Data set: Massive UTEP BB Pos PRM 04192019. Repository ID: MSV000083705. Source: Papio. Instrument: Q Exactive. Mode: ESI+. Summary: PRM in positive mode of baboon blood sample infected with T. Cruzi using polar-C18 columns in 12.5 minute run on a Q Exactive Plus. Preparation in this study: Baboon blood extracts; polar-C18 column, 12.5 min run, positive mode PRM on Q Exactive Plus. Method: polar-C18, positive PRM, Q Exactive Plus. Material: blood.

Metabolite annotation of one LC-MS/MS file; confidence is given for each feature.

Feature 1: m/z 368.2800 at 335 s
over 70%: 85.0288 [C4H5O2+]; 368.2808 [precursor]
10 to 30%: 81.0704 [C6H9+]; 60.0815 [C3H10N+]; 308.2567 [C19H34NO2+ loss of C2H4O2]
up to 10%: 67.0547 [C5H7+]; 69.9004; 184.0732; 93.0702 [C7H9+]; 91.0547 [C7H7+]; 69.0704; 55.0550; 189.1635; 95.0858
Identity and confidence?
The ion is C21H38NO4+. Class: Fatty Acyls.

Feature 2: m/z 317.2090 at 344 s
over 70%: 317.2104 [precursor]
30 to 70%: 81.0704 [C6H9+]; 299.1999 [C20H27O2+ loss of H2O]; 91.0548 [C7H7+]; 67.0548 [C5H7+]; 105.0703 [C8H9+]; 137.0963 [C9H13O+ loss of C11H16O2]
10 to 30%: 79.0546 [C6H7+]; 147.0806 [C10H11O+ loss of C10H18O2]; 69.0704 [C5H9+]; 93.0708 [C7H9+]; 55.0550 [C4H7+]; 95.0859 [C7H11+]; 107.0493 [C7H7O+]
What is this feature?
The ion is C20H29O3+.
Structure candidates, most likely first: prostaglandin J2, CCCCCC(O)C=CC1=C(C=CCCCCC(=O)O)CCC1=O as [M+H-H2O]+ 11%; CCCCC=CC=CC1=C(C=CCCCCC(=O)O)CCC1=O as [M+H]+ 9%; not listed 80%

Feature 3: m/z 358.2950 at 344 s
over 70%: 342.1959
30 to 70%: 85.0288 [C4H5O2+]
10 to 30%: 343.2021; 358.2910
up to 10%: 237.1387; 81.0704 [C6H9+]; 346.1677; 299.2212; 60.0814; 86.0968; 251.1535; 107.0861; 105.0703; 95.0859
Annotation?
[M+H]+ of CAR 13:0, C20H39NO4 (rule-based lipid annotation). Branching and the place of the chain on the backbone are not determined.

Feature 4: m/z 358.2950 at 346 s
over 70%: 85.0288 [C4H5O2+]
30 to 70%: 358.2947 [precursor]
up to 10%: 60.0814 [C3H10N+]; 299.2211 [C17H31O4+ loss of C3H9N]; 342.1958; 76.0398; 57.0705; 71.0860; 144.1019; 57.0341
Which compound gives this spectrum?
Level 3: CAR 13:0 | C20H39NO4 | [M+H]+. The spectrum gives chain length, not branching or attachment site.

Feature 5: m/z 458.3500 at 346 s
over 70%: 85.0288 [C4H5O2+]; 458.3471 [precursor]
10 to 30%: 184.0731; 60.0814 [C3H10N+]
up to 10%: 86.0967 [C5H12N+]; 315.2524 [C18H35O4+ loss of C7H13NO2]; 81.0703 [C6H9+]; 95.0858 [C7H11+]; 69.0706; 144.1018; 93.0703; 79.0547; 110.0715; 67.0547
Identity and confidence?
Fragments are those of a acylcarnitine. Mass fits CAR 18:1;O2, C25H47NO6, as [M+H]+. Only the carbons, unsaturation and extra oxygens of the chain are known.

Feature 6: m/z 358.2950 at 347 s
over 70%: 85.0288 [C4H5O2+]
30 to 70%: 358.2945 [precursor]
10 to 30%: 342.1952
up to 10%: 60.0815 [C3H10N+]; 299.2213 [C17H31O4+ loss of C3H9N]; 57.0706 [C4H9+]; 81.0704; 184.0733; 343.2035; 95.0856; 71.0860; 76.0396
What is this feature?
Lipid: CAR 13:0 (C20H39NO4, [M+H]+).

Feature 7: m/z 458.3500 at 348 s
over 70%: 184.0731
30 to 70%: 85.0288 [C4H5O2+]; 458.3470 [precursor]; 86.0968 [C5H12N+]
10 to 30%: 124.9998; 60.0815 [C3H10N+]
up to 10%: 81.0703 [C6H9+]; 71.0861 [C5H11+]; 95.0858 [C7H11+]; 69.0703 [C5H9+]; 84.0807 [C5H10N+]; 110.0721; 454.1942; 67.0546
Which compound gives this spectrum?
Fragments are those of a acylcarnitine. Mass fits CAR 18:1;O2, C25H47NO6, as [M+H]+.

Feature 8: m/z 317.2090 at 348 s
over 70%: 317.2104 [precursor]
30 to 70%: 299.2005 [C20H27O2+ loss of H2O]; 69.0704 [C5H9+]; 105.0703 [C8H9+]; 81.0702 [C6H9+]; 67.0548 [C5H7+]; 91.0541 [C7H7+]
10 to 30%: 55.0549 [C4H7+]; 57.0705 [C4H9+]; 95.0857 [C7H11+]; 145.0647 [C10H9O+ loss of C10H20O2]; 131.0853 [C10H11+ loss of C10H18O3]; 93.0702 [C7H9+]; 79.0546 [C6H7+]
Which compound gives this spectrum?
Formula only (level 4): ion C20H29O3+; adduct uncertain.
